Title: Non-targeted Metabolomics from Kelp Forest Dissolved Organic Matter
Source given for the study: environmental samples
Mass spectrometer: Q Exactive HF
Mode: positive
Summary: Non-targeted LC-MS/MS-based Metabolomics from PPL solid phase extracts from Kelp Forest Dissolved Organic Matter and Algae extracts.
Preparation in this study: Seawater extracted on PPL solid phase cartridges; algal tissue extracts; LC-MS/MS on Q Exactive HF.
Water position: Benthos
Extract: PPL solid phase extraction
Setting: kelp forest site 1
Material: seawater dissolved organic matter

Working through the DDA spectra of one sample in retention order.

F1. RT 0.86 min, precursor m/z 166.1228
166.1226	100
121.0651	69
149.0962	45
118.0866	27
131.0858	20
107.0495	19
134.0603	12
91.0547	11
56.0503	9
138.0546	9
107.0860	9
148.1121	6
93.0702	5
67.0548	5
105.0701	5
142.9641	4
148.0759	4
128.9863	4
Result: Ion formula C10H16NO+; adduct and structure open. Estimated probability 1.00.
Annotated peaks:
  m/z 56.0503 C3H6N+
  m/z 67.0548 C5H7+ (C5H9NO lost)
  m/z 91.0547 C7H7+ (C3H9NO lost)
  m/z 93.0702 C7H9+ (C3H7NO lost)
  m/z 105.0701 C8H9+ (C2H7NO lost)
  m/z 107.0495 C7H7O+ (C3H9N lost)
  m/z 107.0860 C8H11+ (C2H5NO lost)
  m/z 121.0651 C8H9O+ (C2H7N lost)
  m/z 131.0858 C10H11+ (H2O + NH3 lost)
  m/z 148.1121 C10H14N+ (H2O lost)
  m/z 149.0962 C10H13O+ (NH3 lost)
  m/z 166.1226 precursor

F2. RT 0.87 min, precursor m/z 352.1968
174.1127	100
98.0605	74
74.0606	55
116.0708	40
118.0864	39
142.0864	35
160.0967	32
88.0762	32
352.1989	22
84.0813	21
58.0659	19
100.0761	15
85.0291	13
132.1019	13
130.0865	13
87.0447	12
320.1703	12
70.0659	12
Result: Ion C15H30NO8+, likely [M+H]+ of C15H29NO8; structure open. Likely class: Organooxygen compounds. Estimated probability 0.97.
Annotated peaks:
  m/z 58.0659 C3H8N+
  m/z 70.0659 C4H8N+
  m/z 74.0606 C3H8NO+
  m/z 84.0813 C5H10N+
  m/z 85.0291 C4H5O2+
  m/z 87.0447 C4H7O2+
  m/z 88.0762 C4H10NO+
  m/z 98.0605 C5H8NO+
  m/z 100.0761 C5H10NO+
  m/z 116.0708 C5H10NO2+
  m/z 118.0864 C5H12NO2+
  m/z 130.0865 C6H12NO2+
  m/z 132.1019 C6H14NO2+
  m/z 142.0864 C7H12NO2+
  m/z 160.0967 C7H14NO3+
  m/z 174.1127 C8H16NO3+
  m/z 320.1703 C14H26NO7+ (CH4O lost)
  m/z 352.1989 precursor

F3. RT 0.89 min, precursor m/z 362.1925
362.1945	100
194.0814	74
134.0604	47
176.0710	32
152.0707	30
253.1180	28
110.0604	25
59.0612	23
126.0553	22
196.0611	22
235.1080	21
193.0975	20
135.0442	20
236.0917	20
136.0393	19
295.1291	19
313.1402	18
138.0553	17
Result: Best ion formula, uncertain: C15H28N3O7+. This ion alone may not settle the call. Estimated probability 0.86.
Annotated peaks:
  m/z 59.0612 C2H7N2+
  m/z 110.0604 C6H8NO+
  m/z 126.0553 C6H8NO2+
  m/z 134.0604 C8H8NO+
  m/z 135.0442 C8H7O2+
  m/z 136.0393 C7H6NO2+
  m/z 138.0553 C7H8NO2+
  m/z 152.0707 C8H10NO2+
  m/z 176.0710 C10H10NO2+
  m/z 193.0975 C10H13N2O2+
  m/z 194.0814 C10H12NO3+
  m/z 196.0611 C9H10NO4+
  m/z 235.1080 C12H15N2O3+
  m/z 236.0917 C12H14NO4+
  m/z 253.1180 C12H17N2O4+
  m/z 295.1291 C14H19N2O5+ (CH9NO2 lost)
  m/z 313.1402 C14H21N2O6+ (CH7NO lost)
  m/z 362.1945 precursor

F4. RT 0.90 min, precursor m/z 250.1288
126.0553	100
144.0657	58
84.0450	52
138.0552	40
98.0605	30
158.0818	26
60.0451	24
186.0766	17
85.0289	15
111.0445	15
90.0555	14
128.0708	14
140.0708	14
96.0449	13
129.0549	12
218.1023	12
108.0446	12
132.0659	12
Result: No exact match. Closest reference: N-Acetyl-D-Mannosamine, CC(O)=NC(C=O)C(O)C(O)C(O)CO ([M+H]+ 222.0972), shifted by +28.0313 (+C2H4). So [M+H]+ of C10H19NO6. The formula is firmer than the structure.
Annotated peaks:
  m/z 60.0451 C2H6NO+
  m/z 84.0450 C4H6NO+
  m/z 96.0449 C5H6NO+
  m/z 98.0605 C5H8NO+
  m/z 108.0446 C6H6NO+
  m/z 111.0445 C6H7O2+
  m/z 126.0553 C6H8NO2+
  m/z 128.0708 C6H10NO2+
  m/z 129.0549 C6H9O3+
  m/z 138.0552 C7H8NO2+
  m/z 144.0657 C6H10NO3+
  m/z 186.0766 C8H12NO4+ (C2H8O2 lost)

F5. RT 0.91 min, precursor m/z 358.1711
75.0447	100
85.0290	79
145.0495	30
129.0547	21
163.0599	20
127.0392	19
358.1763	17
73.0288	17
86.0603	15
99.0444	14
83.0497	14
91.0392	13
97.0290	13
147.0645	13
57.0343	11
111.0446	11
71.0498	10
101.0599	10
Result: Ion C13H28NO10+, likely [M+NH4]+ of C13H24O10; structure open. Estimated probability 0.94.
Annotated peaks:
  m/z 57.0343 C3H5O+
  m/z 71.0498 C4H7O+
  m/z 73.0288 C3H5O2+
  m/z 75.0447 C3H7O2+
  m/z 83.0497 C5H7O+
  m/z 85.0290 C4H5O2+
  m/z 91.0392 C3H7O3+
  m/z 97.0290 C5H5O2+
  m/z 99.0444 C5H7O2+
  m/z 101.0599 C5H9O2+
  m/z 111.0446 C6H7O2+
  m/z 127.0392 C6H7O3+
  m/z 129.0547 C6H9O3+
  m/z 145.0495 C6H9O4+
  m/z 147.0645 C6H11O4+
  m/z 163.0599 C6H11O5+

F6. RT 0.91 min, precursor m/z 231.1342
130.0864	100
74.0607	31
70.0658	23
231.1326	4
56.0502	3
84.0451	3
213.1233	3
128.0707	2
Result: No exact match. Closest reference: H-thr-pro-oh, CC(O)C(N)C(=O)N1CCCC1C(=O)O ([M+H]+ 217.1183), shifted by +14.0157 (+CH2). Likely C10H18N2O4, observed as [M+H]+. Most simply one more CH2 (methylated form or homolog), position undetermined. The link is tentative.
Annotated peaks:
  m/z 56.0502 C3H6N+
  m/z 70.0658 C4H8N+
  m/z 74.0607 C3H8NO+
  m/z 84.0451 C4H6NO+
  m/z 128.0707 C6H10NO2+
  m/z 130.0864 C6H12NO2+
  m/z 213.1233 C10H17N2O3+ (H2O lost)
  m/z 231.1326 precursor

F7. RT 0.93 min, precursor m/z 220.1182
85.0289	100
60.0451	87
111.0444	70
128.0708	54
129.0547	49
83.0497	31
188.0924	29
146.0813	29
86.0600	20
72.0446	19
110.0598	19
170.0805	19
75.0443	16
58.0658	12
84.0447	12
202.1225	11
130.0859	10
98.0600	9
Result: Ion C9H18NO5+, likely [M+H]+ of C9H17NO5; structure open. Estimated probability 0.95.
Annotated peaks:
  m/z 58.0658 C3H8N+
  m/z 60.0451 C2H6NO+
  m/z 72.0446 C3H6NO+
  m/z 75.0443 C3H7O2+
  m/z 83.0497 C5H7O+
  m/z 84.0447 C4H6NO+
  m/z 85.0289 C4H5O2+
  m/z 86.0600 C4H8NO+
  m/z 98.0600 C5H8NO+
  m/z 110.0598 C6H8NO+
  m/z 111.0444 C6H7O2+
  m/z 128.0708 C6H10NO2+ (C3H8O3 lost)
  m/z 129.0547 C6H9O3+ (C3H9NO2 lost)
  m/z 130.0859 C6H12NO2+ (C3H6O3 lost)
  m/z 146.0813 C6H12NO3+ (C3H6O2 lost)
  m/z 170.0805 C8H12NO3+ (CH6O2 lost)
  m/z 188.0924 C8H14NO4+ (CH4O lost)

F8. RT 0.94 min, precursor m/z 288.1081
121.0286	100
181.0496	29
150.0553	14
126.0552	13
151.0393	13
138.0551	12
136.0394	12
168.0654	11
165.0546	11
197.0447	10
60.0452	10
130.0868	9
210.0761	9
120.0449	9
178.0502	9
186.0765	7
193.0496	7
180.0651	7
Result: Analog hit: N-acetylneuraminate | CC(O)=NC1C(O)CC(O)(C(=O)O)OC1C(O)C(O)CO | [M+H-2H2O]+ | delta +14.0157 | +CH2. That gives C12H18NO7+. Reads as one more CH2 (methylated form or homolog). Treat the relationship as a lead only.
Annotated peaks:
  m/z 60.0452 C2H6NO+
  m/z 120.0449 C7H6NO+
  m/z 121.0286 C7H5O2+
  m/z 126.0552 C6H8NO2+
  m/z 136.0394 C7H6NO2+
  m/z 138.0551 C7H8NO2+
  m/z 150.0553 C8H8NO2+
  m/z 151.0393 C8H7O3+
  m/z 165.0546 C9H9O3+
  m/z 168.0654 C8H10NO3+
  m/z 178.0502 C9H8NO3+
  m/z 180.0651 C9H10NO3+
  m/z 181.0496 C9H9O4+
  m/z 186.0765 C8H12NO4+
  m/z 193.0496 C10H9O4+ (C2H9NO3 lost)
  m/z 197.0447 C9H9O5+ (C3H9NO2 lost)
  m/z 210.0761 C10H12NO4+ (C2H6O3 lost)

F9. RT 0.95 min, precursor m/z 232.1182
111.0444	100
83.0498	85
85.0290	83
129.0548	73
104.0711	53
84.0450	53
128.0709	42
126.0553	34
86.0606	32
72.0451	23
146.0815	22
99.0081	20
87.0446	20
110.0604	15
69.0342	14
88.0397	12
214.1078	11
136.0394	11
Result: Ion formula C10H18NO5+; adduct and structure open. Estimated probability 1.00.
Annotated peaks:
  m/z 69.0342 C4H5O+
  m/z 72.0451 C3H6NO+
  m/z 83.0498 C5H7O+
  m/z 84.0450 C4H6NO+
  m/z 85.0290 C4H5O2+
  m/z 86.0606 C4H8NO+
  m/z 87.0446 C4H7O2+
  m/z 88.0397 C3H6NO2+
  m/z 99.0081 C4H3O3+
  m/z 104.0711 C4H10NO2+
  m/z 110.0604 C6H8NO+
  m/z 111.0444 C6H7O2+
  m/z 126.0553 C6H8NO2+
  m/z 128.0709 C6H10NO2+
  m/z 129.0548 C6H9O3+
  m/z 136.0394 C7H6NO2+ (C3H12O3 lost)
  m/z 146.0815 C6H12NO3+ (C4H6O2 lost)
  m/z 214.1078 C10H16NO4+ (H2O lost)

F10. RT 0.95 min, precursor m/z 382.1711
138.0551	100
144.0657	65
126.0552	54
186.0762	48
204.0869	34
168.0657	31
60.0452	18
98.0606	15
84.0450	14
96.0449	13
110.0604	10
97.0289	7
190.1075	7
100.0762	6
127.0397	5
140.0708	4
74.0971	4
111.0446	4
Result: Ion C15H28NO10+, likely [M+H]+ of C15H27NO10; structure open. Likely class: Organooxygen compounds. Estimated probability 0.99.
Annotated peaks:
  m/z 60.0452 C2H6NO+
  m/z 84.0450 C4H6NO+
  m/z 96.0449 C5H6NO+
  m/z 97.0289 C5H5O2+
  m/z 98.0606 C5H8NO+
  m/z 100.0762 C5H10NO+
  m/z 110.0604 C6H8NO+
  m/z 126.0552 C6H8NO2+
  m/z 127.0397 C6H7O3+
  m/z 138.0551 C7H8NO2+
  m/z 140.0708 C7H10NO2+
  m/z 144.0657 C6H10NO3+
  m/z 168.0657 C8H10NO3+
  m/z 186.0762 C8H12NO4+
  m/z 190.1075 C8H16NO4+
  m/z 204.0869 C8H14NO5+

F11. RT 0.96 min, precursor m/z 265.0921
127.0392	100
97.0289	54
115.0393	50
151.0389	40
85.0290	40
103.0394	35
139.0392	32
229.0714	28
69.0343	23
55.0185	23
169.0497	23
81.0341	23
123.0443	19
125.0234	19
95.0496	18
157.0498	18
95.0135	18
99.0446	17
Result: Ion formula C10H17O8+; adduct and structure open. Estimated probability 1.00.
Annotated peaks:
  m/z 55.0185 C3H3O+
  m/z 69.0343 C4H5O+
  m/z 81.0341 C5H5O+
  m/z 85.0290 C4H5O2+
  m/z 95.0135 C5H3O2+
  m/z 95.0496 C6H7O+
  m/z 97.0289 C5H5O2+
  m/z 99.0446 C5H7O2+
  m/z 103.0394 C4H7O3+
  m/z 115.0393 C5H7O3+
  m/z 123.0443 C7H7O2+
  m/z 125.0234 C6H5O3+
  m/z 127.0392 C6H7O3+
  m/z 139.0392 C7H7O3+
  m/z 151.0389 C8H7O3+
  m/z 157.0498 C7H9O4+
  m/z 169.0497 C8H9O4+ (C2H8O4 lost)
  m/z 229.0714 C10H13O6+ (2 H2O lost)

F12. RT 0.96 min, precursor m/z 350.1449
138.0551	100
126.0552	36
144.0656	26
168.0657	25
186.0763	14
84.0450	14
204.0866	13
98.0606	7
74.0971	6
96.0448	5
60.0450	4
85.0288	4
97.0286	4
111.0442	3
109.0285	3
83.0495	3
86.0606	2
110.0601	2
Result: Ion formula C14H24NO9+; adduct and structure open. Estimated probability 1.00.
Annotated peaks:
  m/z 60.0450 C2H6NO+
  m/z 74.0971 C4H12N+
  m/z 84.0450 C4H6NO+
  m/z 96.0448 C5H6NO+
  m/z 98.0606 C5H8NO+
  m/z 126.0552 C6H8NO2+
  m/z 138.0551 C7H8NO2+
  m/z 144.0656 C6H10NO3+
  m/z 168.0657 C8H10NO3+
  m/z 186.0763 C8H12NO4+
  m/z 204.0866 C8H14NO5+

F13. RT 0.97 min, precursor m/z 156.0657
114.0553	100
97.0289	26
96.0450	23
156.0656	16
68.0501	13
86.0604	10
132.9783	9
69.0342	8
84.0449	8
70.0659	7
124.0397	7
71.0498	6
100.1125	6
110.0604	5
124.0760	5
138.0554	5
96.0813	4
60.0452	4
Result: Ion formula C7H10NO3+; adduct and structure open. Estimated probability 0.99.
Annotated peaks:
  m/z 60.0452 C2H6NO+ (C5H4O2 lost)
  m/z 68.0501 C4H6N+ (C3H4O3 lost)
  m/z 69.0342 C4H5O+ (C3H5NO2 lost)
  m/z 70.0659 C4H8N+ (C3H2O3 lost)
  m/z 71.0498 C4H7O+ (C3H3NO2 lost)
  m/z 84.0449 C4H6NO+ (C3H4O2 lost)
  m/z 86.0604 C4H8NO+ (C3H2O2 lost)
  m/z 96.0450 C5H6NO+ (C2H4O2 lost)
  m/z 97.0289 C5H5O2+ (C2H5NO lost)
  m/z 110.0604 C6H8NO+ (CH2O2 lost)
  m/z 114.0553 C5H8NO2+ (C2H2O lost)
  m/z 124.0397 C6H6NO2+ (CH4O lost)
  m/z 138.0554 C7H8NO2+ (H2O lost)
  m/z 156.0656 precursor

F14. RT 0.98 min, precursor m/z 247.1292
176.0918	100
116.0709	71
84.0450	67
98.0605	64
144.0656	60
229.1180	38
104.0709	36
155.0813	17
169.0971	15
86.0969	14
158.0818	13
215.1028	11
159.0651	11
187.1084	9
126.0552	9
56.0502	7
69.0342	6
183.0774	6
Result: Ion C10H19N2O5+, likely [M+H]+ of C10H18N2O5; structure open. Likely class: Carboxylic acids and derivatives. Estimated probability 0.97.
Annotated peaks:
  m/z 56.0502 C3H6N+
  m/z 69.0342 C4H5O+
  m/z 84.0450 C4H6NO+
  m/z 86.0969 C5H12N+
  m/z 98.0605 C5H8NO+
  m/z 104.0709 C4H10NO2+
  m/z 116.0709 C5H10NO2+
  m/z 126.0552 C6H8NO2+
  m/z 144.0656 C6H10NO3+
  m/z 155.0813 C7H11N2O2+ (C3H8O3 lost)
  m/z 158.0818 C7H12NO3+ (C3H7NO2 lost)
  m/z 159.0651 C7H11O4+ (C3H8N2O lost)
  m/z 169.0971 C8H13N2O2+ (C2H6O3 lost)
  m/z 176.0918 C7H14NO4+ (C3H5NO lost)
  m/z 183.0774 C8H11N2O3+ (C2H8O2 lost)
  m/z 187.1084 C8H15N2O3+ (C2H4O2 lost)
  m/z 215.1028 C9H15N2O4+ (CH4O lost)
  m/z 229.1180 C10H17N2O4+ (H2O lost)

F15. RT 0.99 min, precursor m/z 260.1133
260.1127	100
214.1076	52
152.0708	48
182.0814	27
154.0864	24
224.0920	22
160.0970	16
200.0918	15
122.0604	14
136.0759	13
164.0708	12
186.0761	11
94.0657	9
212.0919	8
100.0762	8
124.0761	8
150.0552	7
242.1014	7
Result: Ion C11H18NO6+, likely [M+H]+ of C11H17NO6; structure open. Likely class: Carboxylic acids and derivatives. Estimated probability 0.97.
Annotated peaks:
  m/z 94.0657 C6H8N+
  m/z 100.0762 C5H10NO+
  m/z 122.0604 C7H8NO+
  m/z 124.0761 C7H10NO+
  m/z 136.0759 C8H10NO+
  m/z 150.0552 C8H8NO2+
  m/z 152.0708 C8H10NO2+
  m/z 154.0864 C8H12NO2+
  m/z 160.0970 C7H14NO3+
  m/z 164.0708 C9H10NO2+ (C2H8O4 lost)
  m/z 182.0814 C9H12NO3+ (C2H6O3 lost)
  m/z 186.0761 C8H12NO4+ (C3H6O2 lost)
  m/z 200.0918 C9H14NO4+ (C2H4O2 lost)
  m/z 212.0919 C10H14NO4+ (CH4O2 lost)
  m/z 214.1076 C10H16NO4+ (CH2O2 lost)
  m/z 224.0920 C11H14NO4+ (2 H2O lost)
  m/z 260.1127 precursor

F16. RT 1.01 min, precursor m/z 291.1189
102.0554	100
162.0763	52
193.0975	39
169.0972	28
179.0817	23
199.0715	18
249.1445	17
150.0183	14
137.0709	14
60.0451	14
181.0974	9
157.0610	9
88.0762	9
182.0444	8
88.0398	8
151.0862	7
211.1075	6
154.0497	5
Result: Ion C11H19N2O7+, likely [M+H]+ of C11H18N2O7; structure open. Likely class: Carboxylic acids and derivatives. Estimated probability 0.92.
Annotated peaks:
  m/z 60.0451 C2H6NO+
  m/z 88.0398 C3H6NO2+
  m/z 88.0762 C4H10NO+
  m/z 102.0554 C4H8NO2+
  m/z 137.0709 C7H9N2O+
  m/z 150.0183 C7H4NO3+
  m/z 151.0862 C8H11N2O+
  m/z 154.0497 C7H8NO3+
  m/z 157.0610 C6H9N2O3+
  m/z 162.0763 C6H12NO4+
  m/z 169.0972 C8H13N2O2+
  m/z 179.0817 C9H11N2O2+
  m/z 181.0974 C9H13N2O2+
  m/z 182.0444 C8H8NO4+
  m/z 193.0975 C10H13N2O2+ (CH6O5 lost)
  m/z 199.0715 C8H11N2O4+ (C3H8O3 lost)
  m/z 211.1075 C10H15N2O3+ (CH4O4 lost)

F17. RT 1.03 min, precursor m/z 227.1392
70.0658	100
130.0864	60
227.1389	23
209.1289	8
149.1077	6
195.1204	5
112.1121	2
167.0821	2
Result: Ion C11H19N2O3+, likely [M+H]+ of C11H18N2O3; structure open. Likely class: Carboxylic acids and derivatives. Estimated probability 0.97.
Annotated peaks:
  m/z 70.0658 C4H8N+
  m/z 130.0864 C6H12NO2+ (C5H7NO lost)
  m/z 149.1077 C9H13N2+ (C2H6O3 lost)
  m/z 209.1289 C11H17N2O2+ (H2O lost)
  m/z 227.1389 precursor

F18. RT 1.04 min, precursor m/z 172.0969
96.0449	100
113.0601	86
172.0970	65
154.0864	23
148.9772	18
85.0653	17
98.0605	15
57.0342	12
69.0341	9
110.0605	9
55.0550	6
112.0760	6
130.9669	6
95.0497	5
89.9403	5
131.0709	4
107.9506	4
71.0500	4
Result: Ion formula C8H14NO3+; adduct and structure open. Estimated probability 0.99.
Annotated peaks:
  m/z 55.0550 C4H7+
  m/z 57.0342 C3H5O+
  m/z 69.0341 C4H5O+
  m/z 85.0653 C5H9O+ (C3H5NO2 lost)
  m/z 95.0497 C6H7O+ (C2H7NO2 lost)
  m/z 96.0449 C5H6NO+ (C3H8O2 lost)
  m/z 98.0605 C5H8NO+ (C3H6O2 lost)
  m/z 110.0605 C6H8NO+ (C2H6O2 lost)
  m/z 112.0760 C6H10NO+ (C2H4O2 lost)
  m/z 113.0601 C6H9O2+ (C2H5NO lost)
  m/z 131.0709 C6H11O3+ (C2H3N lost)
  m/z 154.0864 C8H12NO2+ (H2O lost)
  m/z 172.0970 precursor

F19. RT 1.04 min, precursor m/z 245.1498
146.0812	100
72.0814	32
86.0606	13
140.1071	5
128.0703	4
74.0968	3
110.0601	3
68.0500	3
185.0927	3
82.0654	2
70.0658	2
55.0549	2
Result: Ion C11H21N2O4+, likely [M+H]+ of C11H20N2O4; structure open. Likely class: Carboxylic acids and derivatives. Estimated probability 0.87.
Annotated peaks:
  m/z 72.0814 C4H10N+
  m/z 86.0606 C4H8NO+
  m/z 128.0703 C6H10NO2+
  m/z 140.1071 C8H14NO+
  m/z 146.0812 C6H12NO3+ (C5H9NO lost)

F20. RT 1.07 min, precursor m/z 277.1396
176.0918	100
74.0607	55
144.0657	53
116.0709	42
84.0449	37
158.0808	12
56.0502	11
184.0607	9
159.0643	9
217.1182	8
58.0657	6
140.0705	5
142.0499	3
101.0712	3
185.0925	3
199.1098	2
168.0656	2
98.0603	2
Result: Ion C11H21N2O6+, likely [M+H]+ of C11H20N2O6; structure open. Likely class: Carboxylic acids and derivatives. Estimated probability 0.97.
Ranked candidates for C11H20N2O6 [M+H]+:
  0.13 COC(=O)CCC(NC(=O)C(N)C(C)O)C(=O)OC (in silico)
  0.87 other
Annotated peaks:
  m/z 56.0502 C3H6N+
  m/z 58.0657 C3H8N+
  m/z 74.0607 C3H8NO+
  m/z 84.0449 C4H6NO+
  m/z 116.0709 C5H10NO2+
  m/z 140.0705 C7H10NO2+
  m/z 144.0657 C6H10NO3+
  m/z 158.0808 C7H12NO3+
  m/z 176.0918 C7H14NO4+
  m/z 184.0607 C8H10NO4+ (C3H11NO2 lost)
  m/z 217.1182 C9H17N2O4+ (C2H4O2 lost)

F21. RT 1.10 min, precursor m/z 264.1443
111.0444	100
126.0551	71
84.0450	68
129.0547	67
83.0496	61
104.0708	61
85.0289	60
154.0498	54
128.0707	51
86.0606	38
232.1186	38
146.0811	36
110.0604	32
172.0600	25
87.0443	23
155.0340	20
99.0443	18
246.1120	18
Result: Ion C11H22NO6+, likely [M+H]+ of C11H21NO6; structure open. Likely class: Organooxygen compounds. Estimated probability 0.95.
Annotated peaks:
  m/z 83.0496 C5H7O+
  m/z 84.0450 C4H6NO+
  m/z 85.0289 C4H5O2+
  m/z 86.0606 C4H8NO+
  m/z 87.0443 C4H7O2+
  m/z 99.0443 C5H7O2+
  m/z 104.0708 C4H10NO2+
  m/z 110.0604 C6H8NO+
  m/z 111.0444 C6H7O2+
  m/z 126.0551 C6H8NO2+
  m/z 128.0707 C6H10NO2+
  m/z 129.0547 C6H9O3+
  m/z 146.0811 C6H12NO3+
  m/z 232.1186 C10H18NO5+ (CH4O lost)

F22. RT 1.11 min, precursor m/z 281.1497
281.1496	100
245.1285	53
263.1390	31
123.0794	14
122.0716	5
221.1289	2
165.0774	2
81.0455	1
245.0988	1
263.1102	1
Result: Ion formula C14H21N2O4+; adduct and structure open. Estimated probability 1.00.
Annotated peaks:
  m/z 245.1285 C14H17N2O2+ (2 H2O lost)
  m/z 263.1390 C14H19N2O3+ (H2O lost)
  m/z 281.1496 precursor

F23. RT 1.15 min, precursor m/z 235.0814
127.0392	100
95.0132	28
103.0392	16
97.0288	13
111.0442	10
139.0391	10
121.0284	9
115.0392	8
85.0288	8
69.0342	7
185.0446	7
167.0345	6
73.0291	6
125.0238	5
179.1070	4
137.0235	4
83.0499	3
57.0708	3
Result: Ion formula C9H15O7+; adduct and structure open. Estimated probability 0.91.
Annotated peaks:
  m/z 69.0342 C4H5O+
  m/z 73.0291 C3H5O2+
  m/z 85.0288 C4H5O2+
  m/z 95.0132 C5H3O2+
  m/z 97.0288 C5H5O2+
  m/z 103.0392 C4H7O3+
  m/z 111.0442 C6H7O2+
  m/z 115.0392 C5H7O3+
  m/z 121.0284 C7H5O2+
  m/z 125.0238 C6H5O3+
  m/z 127.0392 C6H7O3+
  m/z 139.0391 C7H7O3+ (C2H8O4 lost)
  m/z 167.0345 C8H7O4+ (CH8O3 lost)
  m/z 185.0446 C8H9O5+ (CH6O2 lost)

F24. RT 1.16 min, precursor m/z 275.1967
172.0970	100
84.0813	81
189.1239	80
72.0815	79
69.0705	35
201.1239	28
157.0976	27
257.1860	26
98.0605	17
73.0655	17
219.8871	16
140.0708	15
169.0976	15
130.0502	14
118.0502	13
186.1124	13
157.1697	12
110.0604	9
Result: Ion C13H27N2O4+, likely [M+H]+ of C13H26N2O4; structure open. Estimated probability 0.91.
Annotated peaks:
  m/z 69.0705 C5H9+
  m/z 72.0815 C4H10N+
  m/z 73.0655 C4H9O+
  m/z 84.0813 C5H10N+
  m/z 98.0605 C5H8NO+
  m/z 110.0604 C6H8NO+
  m/z 118.0502 C4H8NO3+
  m/z 130.0502 C5H8NO3+
  m/z 140.0708 C7H10NO2+
  m/z 157.0976 C7H13N2O2+
  m/z 157.1697 C9H21N2+
  m/z 172.0970 C8H14NO3+
  m/z 186.1124 C9H16NO3+ (C4H11NO lost)
  m/z 189.1239 C8H17N2O3+ (C5H10O lost)
  m/z 201.1239 C9H17N2O3+ (C4H10O lost)
  m/z 257.1860 C13H25N2O3+ (H2O lost)

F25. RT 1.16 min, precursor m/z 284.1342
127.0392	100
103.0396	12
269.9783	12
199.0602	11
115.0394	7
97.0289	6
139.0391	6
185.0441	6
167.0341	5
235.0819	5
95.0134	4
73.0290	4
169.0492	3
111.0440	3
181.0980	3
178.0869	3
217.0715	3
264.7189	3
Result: Ion C10H22NO8+, likely [M+NH4]+ of C10H18O8; structure open. Likely class: Organooxygen compounds. Estimated probability 0.97.
Ranked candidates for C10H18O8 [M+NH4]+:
  0.16 COC(=O)C1(OC)CC(O)C(O)C(C(O)CO)O1 (in silico)
  0.04 COC1(C(=O)O)CC(O)CC(C(O)C(O)CO)O1
  0.80 other
Annotated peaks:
  m/z 95.0134 C5H3O2+
  m/z 97.0289 C5H5O2+
  m/z 103.0396 C4H7O3+
  m/z 115.0394 C5H7O3+
  m/z 127.0392 C6H7O3+
  m/z 139.0391 C7H7O3+
  m/z 167.0341 C8H7O4+
  m/z 185.0441 C8H9O5+ (C2H13NO3 lost)
  m/z 199.0602 C9H11O5+ (CH11NO3 lost)
  m/z 235.0819 C9H15O7+ (CH7NO lost)

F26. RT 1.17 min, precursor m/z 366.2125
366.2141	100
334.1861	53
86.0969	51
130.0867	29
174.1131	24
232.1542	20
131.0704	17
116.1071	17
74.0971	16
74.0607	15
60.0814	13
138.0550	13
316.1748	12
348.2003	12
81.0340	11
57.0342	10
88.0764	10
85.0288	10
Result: Best ion formula, uncertain: C16H32NO8+. Estimated probability 0.80.
Annotated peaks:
  m/z 57.0342 C3H5O+
  m/z 60.0814 C3H10N+
  m/z 74.0607 C3H8NO+
  m/z 74.0971 C4H12N+
  m/z 81.0340 C5H5O+
  m/z 85.0288 C4H5O2+
  m/z 86.0969 C5H12N+
  m/z 88.0764 C4H10NO+
  m/z 116.1071 C6H14NO+
  m/z 130.0867 C6H12NO2+
  m/z 131.0704 C6H11O3+
  m/z 138.0550 C7H8NO2+
  m/z 174.1131 C8H16NO3+
  m/z 232.1542 C11H22NO4+
  m/z 334.1861 C15H28NO7+ (CH4O lost)
  m/z 366.2141 precursor

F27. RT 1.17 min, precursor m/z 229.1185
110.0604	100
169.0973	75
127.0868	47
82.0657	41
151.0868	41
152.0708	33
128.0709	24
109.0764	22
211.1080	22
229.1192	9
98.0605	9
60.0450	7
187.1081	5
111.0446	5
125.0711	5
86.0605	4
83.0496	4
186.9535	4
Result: Ion formula C10H17N2O4+; adduct and structure open. Estimated probability 1.00.
Ranked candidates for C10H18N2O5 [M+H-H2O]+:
  0.05 CC(=O)NC1C(O)OC(C)C(O)C1NC(C)=O
  0.05 2,4-diacetamido-2,4,6-trideoxy-altrose, CC(=O)NC1C(C)OC(O)C(NC(C)=O)C1O
  0.90 other
Annotated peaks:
  m/z 60.0450 C2H6NO+
  m/z 82.0657 C5H8N+
  m/z 86.0605 C4H8NO+
  m/z 98.0605 C5H8NO+
  m/z 109.0764 C6H9N2+
  m/z 110.0604 C6H8NO+
  m/z 111.0446 C6H7O2+
  m/z 125.0711 C6H9N2O+
  m/z 127.0868 C6H11N2O+
  m/z 128.0709 C6H10NO2+
  m/z 151.0868 C8H11N2O+ (C2H6O3 lost)
  m/z 152.0708 C8H10NO2+ (C2H7NO2 lost)
  m/z 169.0973 C8H13N2O2+ (C2H4O2 lost)
  m/z 187.1081 C8H15N2O3+ (C2H2O lost)
  m/z 211.1080 C10H15N2O3+ (H2O lost)
  m/z 229.1192 precursor

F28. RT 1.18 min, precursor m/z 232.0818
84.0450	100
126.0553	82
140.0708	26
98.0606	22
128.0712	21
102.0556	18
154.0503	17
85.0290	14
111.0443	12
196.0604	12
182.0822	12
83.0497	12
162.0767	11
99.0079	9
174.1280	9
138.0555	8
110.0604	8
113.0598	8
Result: Ion formula C9H14NO6+; adduct and structure open. Estimated probability 1.00.
Annotated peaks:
  m/z 83.0497 C5H7O+
  m/z 84.0450 C4H6NO+
  m/z 85.0290 C4H5O2+
  m/z 98.0606 C5H8NO+
  m/z 99.0079 C4H3O3+
  m/z 102.0556 C4H8NO2+
  m/z 110.0604 C6H8NO+
  m/z 111.0443 C6H7O2+
  m/z 113.0598 C6H9O2+
  m/z 126.0553 C6H8NO2+
  m/z 128.0712 C6H10NO2+
  m/z 138.0555 C7H8NO2+ (C2H6O4 lost)
  m/z 140.0708 C7H10NO2+ (C2H4O4 lost)
  m/z 154.0503 C7H8NO3+ (C2H6O3 lost)
  m/z 162.0767 C6H12NO4+ (C3H2O2 lost)
  m/z 196.0604 C9H10NO4+ (2 H2O lost)

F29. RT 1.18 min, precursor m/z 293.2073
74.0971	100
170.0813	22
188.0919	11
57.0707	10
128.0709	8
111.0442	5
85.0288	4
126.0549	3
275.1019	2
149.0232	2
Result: Ion formula C13H29N2O5+; adduct and structure open. This ion alone may not settle the call. Estimated probability 0.92.
Annotated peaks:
  m/z 57.0707 C4H9+
  m/z 74.0971 C4H12N+
  m/z 111.0442 C6H7O2+
  m/z 128.0709 C6H10NO2+
